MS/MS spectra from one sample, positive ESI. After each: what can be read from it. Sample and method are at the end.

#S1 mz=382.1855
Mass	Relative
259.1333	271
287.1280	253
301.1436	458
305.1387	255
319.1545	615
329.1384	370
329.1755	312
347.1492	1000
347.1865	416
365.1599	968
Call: Likely formula C19H24O7 ([M+NH4]+, ion C19H28NO7+). (p = 0.95). Observed at 6.5 min.
Annotated peaks: m/z 259.1333 C16H19O3+; m/z 287.1280 C17H19O4+; m/z 301.1436 C18H21O4+; m/z 305.1387 C17H21O5+; m/z 319.1545 C18H23O5+; m/z 329.1384 C19H21O5+; m/z 347.1492 C19H23O6+; m/z 365.1599 C19H25O7+

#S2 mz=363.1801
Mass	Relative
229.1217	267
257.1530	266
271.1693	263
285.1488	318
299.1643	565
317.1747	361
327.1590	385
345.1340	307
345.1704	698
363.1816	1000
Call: The ion is C20H27O6+. (p = 1.00). Observed at 6.5 min.
Annotated peaks: m/z 229.1217 C15H17O2+; m/z 257.1530 C17H21O2+; m/z 271.1693 C18H23O2+; m/z 285.1488 C18H21O3+; m/z 299.1643 C19H23O3+; m/z 317.1747 C19H25O4+; m/z 327.1590 C20H23O4+; m/z 345.1704 C20H25O5+; m/z 363.1816 C20H27O6+ (precursor)

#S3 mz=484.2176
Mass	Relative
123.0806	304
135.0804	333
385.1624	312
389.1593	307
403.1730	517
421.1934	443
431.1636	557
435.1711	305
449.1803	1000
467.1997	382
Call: The ion is C23H34NO10+. (p = 0.91). Observed at 6.5 min.
Annotated peaks: m/z 389.1593 C21H25O7+; m/z 421.1934 C18H31NO10+•; m/z 449.1803 C23H29O9+

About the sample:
Source given for the study: environmental samples
Mass spectrometer: Q Exactive
Preparation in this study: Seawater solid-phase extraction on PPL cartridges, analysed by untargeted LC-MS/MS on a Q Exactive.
Material: coastal sea water DOM
Extract: PPL solid-phase extraction
Data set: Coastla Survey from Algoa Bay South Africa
Keywords: DOM, South Africa, Algoa Bay, Environmental Metabolomics, NTS
